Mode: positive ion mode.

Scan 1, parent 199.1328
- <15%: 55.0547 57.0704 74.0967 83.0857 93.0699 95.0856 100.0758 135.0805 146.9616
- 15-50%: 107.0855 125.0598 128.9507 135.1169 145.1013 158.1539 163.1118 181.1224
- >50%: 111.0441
The ion is C11H19O3+. Retention time: 197 s.
Annotated peaks: 55.0547 C4H7+; 57.0704 C4H9+; 83.0857 C6H11+; 93.0699 C7H9+; 95.0856 C7H11+; 107.0855 C8H11+ (C3H8O3 lost); 111.0441 C6H7O2+ (C5H12O lost); 125.0598 C7H9O2+ (C4H10O lost); 135.0805 C9H11O+ (C2H8O2 lost); 135.1169 C10H15+ (CH2O2 + H2O lost); 145.1013 C11H13+ (3 H2O lost); 163.1118 C11H15O+ (2 H2O lost); 181.1224 C11H17O2+ (H2O lost)

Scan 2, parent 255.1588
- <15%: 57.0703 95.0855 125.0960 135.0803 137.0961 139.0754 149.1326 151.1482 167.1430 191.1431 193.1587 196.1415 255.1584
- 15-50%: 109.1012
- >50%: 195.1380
The ion is C14H23O4+. Retention time: 201 s.
Annotated peaks: 57.0703 C4H9+; 95.0855 C7H11+; 109.1012 C8H13+; 125.0960 C8H13O+; 135.0803 C9H11O+; 137.0961 C9H13O+; 139.0754 C8H11O2+; 149.1326 C11H17+; 151.1482 C11H19+; 167.1430 C11H19O+ (C3H4O3 lost); 191.1431 C13H19O+ (CH2O2 + H2O lost); 193.1587 C13H21O+ (CH2O3 lost); 195.1380 C12H19O2+ (C2H4O2 lost); 255.1584 precursor

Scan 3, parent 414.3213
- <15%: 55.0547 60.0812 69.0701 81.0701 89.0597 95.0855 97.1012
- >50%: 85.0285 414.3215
[M+H]+ of CAR 16:1;O, C23H43NO5 (rule-based lipid annotation). Retention time: 202 s.
Annotated peaks: 55.0547 C4H7+; 60.0812 C3H10N+; 69.0701 C5H9+; 81.0701 C6H9+; 85.0285 C4H5O2+; 95.0855 C7H11+; 97.1012 C7H13+; 414.3215 precursor

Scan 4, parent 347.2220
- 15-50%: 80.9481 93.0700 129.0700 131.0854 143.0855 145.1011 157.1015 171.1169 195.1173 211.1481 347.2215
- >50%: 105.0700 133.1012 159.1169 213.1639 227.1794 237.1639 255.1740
The ion is C21H31O4+. Retention time: 204 s.
Annotated peaks: 93.0700 C7H9+; 105.0700 C8H9+; 129.0700 C10H9+; 131.0854 C10H11+; 133.1012 C10H13+; 143.0855 C11H11+; 145.1011 C11H13+; 157.1015 C12H13+; 159.1169 C12H15+; 171.1169 C13H15+; 211.1481 C16H19+; 213.1639 C16H21+; 227.1794 C17H23+; 237.1639 C18H21+; 255.1740 C18H23O+ (C3H8O3 lost); 347.2215 precursor

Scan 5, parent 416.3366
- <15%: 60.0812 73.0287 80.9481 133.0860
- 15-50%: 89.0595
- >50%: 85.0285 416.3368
Level 3: CAR 16:0;O | C23H45NO5 | [M+H]+. Retention time: 208 s.
Annotated peaks: 60.0812 C3H10N+; 73.0287 C3H5O2+; 85.0285 C4H5O2+; 416.3368 precursor

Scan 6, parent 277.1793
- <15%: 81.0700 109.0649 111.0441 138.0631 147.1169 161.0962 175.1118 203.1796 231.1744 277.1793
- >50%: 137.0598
The ion is C17H25O3+. Retention time: 208 s.
Annotated peaks: 81.0700 C6H9+; 109.0649 C7H9O+; 111.0441 C6H7O2+; 137.0598 C8H9O2+; 147.1169 C11H15+; 161.0962 C11H13O+; 175.1118 C12H15O+; 203.1796 C15H23+ (C2H2O3 lost); 231.1744 C16H23O+ (CH2O2 lost); 277.1793 precursor

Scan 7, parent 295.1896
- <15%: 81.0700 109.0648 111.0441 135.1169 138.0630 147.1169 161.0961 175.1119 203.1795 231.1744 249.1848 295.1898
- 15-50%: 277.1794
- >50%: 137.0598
The ion is C17H27O4+. Retention time: 209 s.
Annotated peaks: 81.0700 C6H9+; 109.0648 C7H9O+; 111.0441 C6H7O2+; 135.1169 C10H15+; 137.0598 C8H9O2+; 147.1169 C11H15+; 161.0961 C11H13O+; 175.1119 C12H15O+; 203.1795 C15H23+ (C2H4O4 lost); 231.1744 C16H23O+ (CH2O2 + H2O lost); 249.1848 C16H25O2+ (CH2O2 lost); 277.1794 C17H25O3+ (H2O lost); 295.1898 precursor

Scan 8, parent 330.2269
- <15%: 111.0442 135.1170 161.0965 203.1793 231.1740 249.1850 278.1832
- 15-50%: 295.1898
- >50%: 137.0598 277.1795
Likely formula C17H28O5 ([M+NH4]+, ion C17H32NO5+). Retention time: 210 s.
Annotated peaks: 111.0442 C6H7O2+; 135.1170 C10H15+; 137.0598 C8H9O2+; 161.0965 C11H13O+; 203.1793 C15H23+; 231.1740 C16H23O+ (CH9NO4 lost); 249.1850 C16H25O2+ (CH7NO3 lost); 277.1795 C17H25O3+ (2 H2O + NH3 lost); 295.1898 C17H27O4+ (H2O + NH3 lost)
Ranked candidates for C17H28O5 [M+NH4]+: 0.41 11-(2-hydroxy-3,4-dimethyl-5-oxofuran-2-yl)undecanoic acid, CC1=C(C)C(O)(CCCCCCCCCCC(=O)O)OC1=O; 0.03 O=C(O)CCCCCCCCCCCCC1=CC(=O)OC1O (in silico); 0.56 none of these

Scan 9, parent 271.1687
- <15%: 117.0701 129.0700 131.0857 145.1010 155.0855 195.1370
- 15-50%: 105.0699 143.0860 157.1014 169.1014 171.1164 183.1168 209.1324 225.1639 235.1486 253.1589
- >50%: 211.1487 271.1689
The ion is C18H23O2+. Retention time: 210 s.
Annotated peaks: 105.0699 C8H9+; 117.0701 C9H9+; 129.0700 C10H9+; 131.0857 C10H11+; 143.0860 C11H11+; 145.1010 C11H13+; 155.0855 C12H11+; 157.1014 C12H13+; 169.1014 C13H13+; 171.1164 C13H15+; 183.1168 C14H15+ (C4H8O2 lost); 195.1370 C12H19O2+ (C6H4 lost); 209.1324 C16H17+ (C2H6O2 lost); 211.1487 C16H19+ (C2H4O2 lost); 225.1639 C17H21+ (CH2O2 lost); 235.1486 C18H19+ (2 H2O lost); 253.1589 C18H21O+ (H2O lost); 271.1689 precursor

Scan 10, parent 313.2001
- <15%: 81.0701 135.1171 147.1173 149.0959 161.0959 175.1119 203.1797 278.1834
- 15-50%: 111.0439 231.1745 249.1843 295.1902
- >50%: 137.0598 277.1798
The ion is C17H29O5+. Retention time: 211 s.
Annotated peaks: 81.0701 C6H9+; 111.0439 C6H7O2+; 135.1171 C10H15+; 137.0598 C8H9O2+; 147.1173 C11H15+; 149.0959 C10H13O+; 161.0959 C11H13O+; 203.1797 C15H23+; 231.1745 C16H23O+ (CH6O4 lost); 249.1843 C16H25O2+ (CH2O2 + H2O lost); 277.1798 C17H25O3+ (2 H2O lost); 295.1902 C17H27O4+ (H2O lost)

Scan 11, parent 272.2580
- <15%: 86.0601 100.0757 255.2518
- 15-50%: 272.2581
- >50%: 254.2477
Likely formula C16H33NO2 ([M+H]+, ion C16H34NO2+). Retention time: 213 s.
Annotated peaks: 86.0601 C4H8NO+; 100.0757 C5H10NO+; 254.2477 C16H32NO+ (H2O lost); 272.2581 precursor
Ranked candidates for C16H33NO2 [M+H]+: 0.11 CCCCCCCCCCCCN1CCOC(O)C1 (in silico); 0.89 none of these

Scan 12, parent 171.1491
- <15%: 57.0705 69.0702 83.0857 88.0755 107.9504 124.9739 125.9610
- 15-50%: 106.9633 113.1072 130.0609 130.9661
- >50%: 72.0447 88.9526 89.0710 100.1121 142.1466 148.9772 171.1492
Likely formula C9H18N2O ([M+H]+, ion C9H19N2O+). Retention time: 213 s.
Annotated peaks: 57.0705 C4H9+; 69.0702 C5H9+; 72.0447 C3H6NO+ (C6H13N lost); 83.0857 C6H11+ (C3H8N2O lost); 88.0755 C4H10NO+ (C5H9N lost); 89.0710 C3H9N2O+ (C6H10 lost); 100.1121 C6H14N+ (C3H5NO lost); 113.1072 C6H13N2+ (C3H6O lost); 171.1492 precursor
Ranked candidates for C9H18N2O [M+H]+: 0.33 3-Cyclohexyl-1,1-dimethylurea, CN(C)C(=O)NC1CCCCC1; 0.04 1-Cyclohexyl-3-ethylurea, CCNC(=O)NC1CCCCC1; 0.63 none of these

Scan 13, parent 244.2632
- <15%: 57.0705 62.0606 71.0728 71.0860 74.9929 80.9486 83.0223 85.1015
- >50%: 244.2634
Likely formula C15H33NO ([M+H]+, ion C15H34NO+). Retention time: 214 s.
Annotated peaks: 57.0705 C4H9+; 62.0606 C2H8NO+; 71.0860 C5H11+; 85.1015 C6H13+; 244.2634 precursor
Ranked candidates for C15H33NO [M+H]+: 0.15 2-(tridecan-2-ylamino)ethanol, CCCCCCCCCCCC(C)NCCO; 0.85 none of these

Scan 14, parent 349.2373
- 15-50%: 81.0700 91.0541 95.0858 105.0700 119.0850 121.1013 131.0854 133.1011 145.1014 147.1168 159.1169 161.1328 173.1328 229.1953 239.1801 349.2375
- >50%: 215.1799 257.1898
The ion is C21H33O4+. Retention time: 214 s.
Annotated peaks: 81.0700 C6H9+; 91.0541 C7H7+; 95.0858 C7H11+; 105.0700 C8H9+; 119.0850 C9H11+; 121.1013 C9H13+; 131.0854 C10H11+; 133.1011 C10H13+; 145.1014 C11H13+; 147.1168 C11H15+; 159.1169 C12H15+; 161.1328 C12H17+; 173.1328 C13H17+; 215.1799 C16H23+; 229.1953 C17H25+; 239.1801 C18H23+; 257.1898 C18H25O+ (C3H8O3 lost); 349.2375 precursor

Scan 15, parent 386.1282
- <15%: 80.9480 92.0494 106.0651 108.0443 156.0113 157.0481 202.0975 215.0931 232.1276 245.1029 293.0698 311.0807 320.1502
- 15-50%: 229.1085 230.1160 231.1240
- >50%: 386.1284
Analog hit: Sulfapyrazole | Cc1cc(NS(=O)(=O)c2ccc(N)cc2)n(-c2ccccc2)n1 | [M+H]+ | delta +57.0215 | +C2H3NO. (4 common, 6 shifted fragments) So [M+H]+ of C18H19N5O3S. The link is tentative. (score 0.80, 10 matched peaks). Retention time: 216 s.
Annotated peaks: 92.0494 C6H6N+; 106.0651 C7H8N+; 108.0443 C6H6NO+; 156.0113 C6H6NO2S+; 202.0975 C11H12N3O+; 215.0931 C11H11N4O+; 229.1085 C12H13N4O+; 230.1160 C12H14N4O+•; 231.1240 C12H15N4O+; 293.0698 C12H13N4O3S+ (C6H7N lost); 386.1284 precursor

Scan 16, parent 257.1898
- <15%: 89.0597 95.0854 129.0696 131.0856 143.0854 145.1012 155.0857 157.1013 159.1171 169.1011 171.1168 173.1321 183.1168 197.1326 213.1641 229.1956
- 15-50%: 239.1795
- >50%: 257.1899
The ion is C18H25O+. Retention time: 218 s.
Annotated peaks: 95.0854 C7H11+; 129.0696 C10H9+; 131.0856 C10H11+; 143.0854 C11H11+; 145.1012 C11H13+; 155.0857 C12H11+; 157.1013 C12H13+; 159.1171 C12H15+ (C6H10O lost); 169.1011 C13H13+ (C5H12O lost); 171.1168 C13H15+ (C5H10O lost); 173.1321 C13H17+ (C5H8O lost); 183.1168 C14H15+ (C4H10O lost); 197.1326 C15H17+ (C3H8O lost); 213.1641 C16H21+ (C2H4O lost); 229.1956 C17H25+ (CO lost); 239.1795 C18H23+ (H2O lost); 257.1899 precursor

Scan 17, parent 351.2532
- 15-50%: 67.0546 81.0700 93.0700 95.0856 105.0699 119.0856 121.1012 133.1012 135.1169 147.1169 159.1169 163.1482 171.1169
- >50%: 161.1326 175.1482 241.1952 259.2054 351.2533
The ion is C21H35O4+. Retention time: 222 s.
Annotated peaks: 67.0546 C5H7+; 81.0700 C6H9+; 93.0700 C7H9+; 95.0856 C7H11+; 105.0699 C8H9+; 119.0856 C9H11+; 121.1012 C9H13+; 133.1012 C10H13+; 135.1169 C10H15+; 147.1169 C11H15+; 159.1169 C12H15+; 161.1326 C12H17+; 163.1482 C12H19+; 171.1169 C13H15+; 175.1482 C13H19+; 241.1952 C18H25+; 259.2054 C18H27O+ (C3H8O3 lost); 351.2533 precursor

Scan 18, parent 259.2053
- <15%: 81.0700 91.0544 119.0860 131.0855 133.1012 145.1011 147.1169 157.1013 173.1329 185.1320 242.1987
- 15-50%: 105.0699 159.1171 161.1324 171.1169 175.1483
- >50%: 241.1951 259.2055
The ion is C18H27O+. Class: Fatty Acyls. Co-elutes with scan 17, which gives this ion as a fragment: possibly formed in the source. Retention time: 223 s.
Annotated peaks: 81.0700 C6H9+; 91.0544 C7H7+; 105.0699 C8H9+; 119.0860 C9H11+; 131.0855 C10H11+; 133.1012 C10H13+; 145.1011 C11H13+; 147.1169 C11H15+; 157.1013 C12H13+; 159.1171 C12H15+; 161.1324 C12H17+ (C6H10O lost); 171.1169 C13H15+ (C5H12O lost); 173.1329 C13H17+ (C5H10O lost); 175.1483 C13H19+ (C5H8O lost); 185.1320 C14H17+ (C4H10O lost); 241.1951 C18H25+ (H2O lost); 259.2055 precursor

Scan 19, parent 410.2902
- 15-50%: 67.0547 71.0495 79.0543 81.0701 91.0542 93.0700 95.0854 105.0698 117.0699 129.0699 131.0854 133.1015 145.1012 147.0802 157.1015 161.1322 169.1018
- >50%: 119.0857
Likely formula C23H36O5 ([M+NH4]+, ion C23H40NO5+). Retention time: 225 s.
Annotated peaks: 67.0547 C5H7+; 71.0495 C4H7O+; 79.0543 C6H7+; 81.0701 C6H9+; 91.0542 C7H7+; 93.0700 C7H9+; 95.0854 C7H11+; 105.0698 C8H9+; 117.0699 C9H9+; 119.0857 C9H11+; 129.0699 C10H9+; 131.0854 C10H11+; 133.1015 C10H13+; 145.1012 C11H13+; 147.0802 C10H11O+; 157.1015 C12H13+; 161.1322 C12H17+; 169.1018 C13H13+

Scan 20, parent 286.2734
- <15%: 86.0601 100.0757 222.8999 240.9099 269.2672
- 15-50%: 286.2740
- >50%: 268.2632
Likely formula C17H35NO2 ([M+H]+, ion C17H36NO2+). Retention time: 227 s.
Annotated peaks: 86.0601 C4H8NO+; 100.0757 C5H10NO+; 268.2632 C17H34NO+ (H2O lost); 286.2740 precursor

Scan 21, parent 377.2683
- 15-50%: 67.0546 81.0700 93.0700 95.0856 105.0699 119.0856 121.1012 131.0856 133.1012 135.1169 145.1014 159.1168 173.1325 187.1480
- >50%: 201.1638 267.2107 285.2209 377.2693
The ion is C23H37O4+. Retention time: 233 s.
Annotated peaks: 67.0546 C5H7+; 81.0700 C6H9+; 93.0700 C7H9+; 95.0856 C7H11+; 105.0699 C8H9+; 119.0856 C9H11+; 121.1012 C9H13+; 131.0856 C10H11+; 133.1012 C10H13+; 135.1169 C10H15+; 145.1014 C11H13+; 159.1168 C12H15+; 173.1325 C13H17+; 187.1480 C14H19+; 201.1638 C15H21+; 267.2107 C20H27+; 285.2209 C20H29O+ (C3H8O3 lost); 377.2693 precursor

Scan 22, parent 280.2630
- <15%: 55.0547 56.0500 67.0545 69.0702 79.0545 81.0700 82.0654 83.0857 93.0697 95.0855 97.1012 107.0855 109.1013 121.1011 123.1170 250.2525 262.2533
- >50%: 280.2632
The ion is C18H34NO+. Retention time: 234 s.
Annotated peaks: 55.0547 C4H7+; 56.0500 C3H6N+; 67.0545 C5H7+; 69.0702 C5H9+; 79.0545 C6H7+; 81.0700 C6H9+; 82.0654 C5H8N+; 83.0857 C6H11+; 93.0697 C7H9+; 95.0855 C7H11+; 97.1012 C7H13+; 107.0855 C8H11+; 109.1013 C8H13+; 121.1011 C9H13+; 123.1170 C9H15+; 250.2525 C17H32N+ (CH2O lost); 262.2533 C18H32N+ (H2O lost); 280.2632 precursor

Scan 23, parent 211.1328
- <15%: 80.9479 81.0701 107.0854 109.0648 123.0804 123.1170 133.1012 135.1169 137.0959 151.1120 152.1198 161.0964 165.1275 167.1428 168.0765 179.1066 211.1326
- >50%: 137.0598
Likely formula C12H18O3 ([M+H]+, ion C12H19O3+). Retention time: 235 s.
Annotated peaks: 81.0701 C6H9+; 107.0854 C8H11+; 109.0648 C7H9O+; 123.0804 C8H11O+ (C4H8O2 lost); 123.1170 C9H15+ (C3H4O3 lost); 133.1012 C10H13+ (C2H6O3 lost); 135.1169 C10H15+ (C2H4O3 lost); 137.0598 C8H9O2+ (C4H10O lost); 137.0959 C9H13O+ (C3H6O2 lost); 151.1120 C10H15O+ (C2H4O2 lost); 161.0964 C11H13O+ (CH6O2 lost); 165.1275 C11H17O+ (CH2O2 lost); 167.1428 C11H19O+ (CO2 lost); 179.1066 C11H15O2+ (CH4O lost); 211.1326 precursor
Ranked candidates for C12H18O3 [M+H]+: 0.07 Vanillyl butyl ether, CCCCOCc1ccc(O)c(OC)c1; 0.03 methyl 2-butyl-4,5-dimethylfuran-3-carboxylate, CCCCc1oc(C)c(C)c1C(=O)OC; 0.90 none of these

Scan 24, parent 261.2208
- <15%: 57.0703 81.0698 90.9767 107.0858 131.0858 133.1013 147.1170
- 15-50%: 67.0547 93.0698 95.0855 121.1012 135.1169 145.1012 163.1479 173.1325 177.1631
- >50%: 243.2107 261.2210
The ion is C18H29O+. Retention time: 235 s.
Annotated peaks: 57.0703 C4H9+; 67.0547 C5H7+; 81.0698 C6H9+; 93.0698 C7H9+; 95.0855 C7H11+; 107.0858 C8H11+; 121.1012 C9H13+; 131.0858 C10H11+; 133.1013 C10H13+; 135.1169 C10H15+; 145.1012 C11H13+; 147.1170 C11H15+; 163.1479 C12H19+ (C6H10O lost); 173.1325 C13H17+ (C5H12O lost); 177.1631 C13H21+ (C5H8O lost); 243.2107 C18H27+ (H2O lost); 261.2210 precursor

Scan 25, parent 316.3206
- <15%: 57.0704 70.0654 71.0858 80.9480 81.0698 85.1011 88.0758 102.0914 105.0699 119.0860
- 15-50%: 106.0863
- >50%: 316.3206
The ion is C19H42NO2+. Retention time: 237 s.
Annotated peaks: 57.0704 C4H9+; 71.0858 C5H11+; 81.0698 C6H9+; 85.1011 C6H13+; 316.3206 precursor

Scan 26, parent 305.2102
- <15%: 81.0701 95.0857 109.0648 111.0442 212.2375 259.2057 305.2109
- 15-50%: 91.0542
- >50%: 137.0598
The ion is C19H29O3+. Retention time: 237 s.
Annotated peaks: 81.0701 C6H9+; 91.0542 C7H7+; 95.0857 C7H11+; 109.0648 C7H9O+; 111.0442 C6H7O2+; 137.0598 C8H9O2+; 259.2057 C18H27O+ (CH2O2 lost); 305.2109 precursor

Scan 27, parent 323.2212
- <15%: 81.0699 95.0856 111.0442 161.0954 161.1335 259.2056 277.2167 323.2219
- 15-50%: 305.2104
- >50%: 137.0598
The ion is C19H31O4+. Retention time: 237 s.
Annotated peaks: 81.0699 C6H9+; 95.0856 C7H11+; 111.0442 C6H7O2+; 137.0598 C8H9O2+; 161.0954 C11H13O+; 259.2056 C18H27O+ (CH2O2 + H2O lost); 277.2167 C18H29O2+ (CH2O2 lost); 305.2104 C19H29O3+ (H2O lost); 323.2219 precursor

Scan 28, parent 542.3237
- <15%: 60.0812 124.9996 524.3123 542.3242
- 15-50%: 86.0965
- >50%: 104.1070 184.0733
LPC 20:5, C28H48NO7P, [M+H]+; lysophosphatidylcholine by its class-specific fragments. Retention time: 238 s.
Annotated peaks: 60.0812 C3H10N+; 86.0965 C5H12N+; 104.1070 C5H14NO+; 124.9996 C2H6O4P+; 184.0733 C5H15NO4P+; 524.3123 C28H47NO6P+ (H2O lost); 542.3242 precursor

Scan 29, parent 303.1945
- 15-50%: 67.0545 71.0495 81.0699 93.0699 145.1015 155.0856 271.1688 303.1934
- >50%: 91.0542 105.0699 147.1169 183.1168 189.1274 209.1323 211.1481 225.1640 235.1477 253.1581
The ion is C19H27O3+. Retention time: 238 s.
Annotated peaks: 67.0545 C5H7+; 71.0495 C4H7O+; 81.0699 C6H9+; 91.0542 C7H7+; 93.0699 C7H9+; 105.0699 C8H9+; 145.1015 C11H13+; 147.1169 C11H15+; 155.0856 C12H11+; 183.1168 C14H15+; 189.1274 C13H17O+; 209.1323 C16H17+ (C3H10O3 lost); 211.1481 C16H19+ (C3H8O3 lost); 225.1640 C17H21+ (C2H6O3 lost); 235.1477 C18H19+ (CH8O3 lost); 253.1581 C18H21O+ (CH6O2 lost); 271.1688 C18H23O2+ (CH4O lost); 303.1934 precursor

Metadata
Source given for the study: environmental samples
MS platform: Q Exactive
Preparation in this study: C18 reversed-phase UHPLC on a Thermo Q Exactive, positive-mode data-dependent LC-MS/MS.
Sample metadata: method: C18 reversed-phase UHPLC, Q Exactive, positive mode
Data set: EMP 500 Metabolomics
Accession: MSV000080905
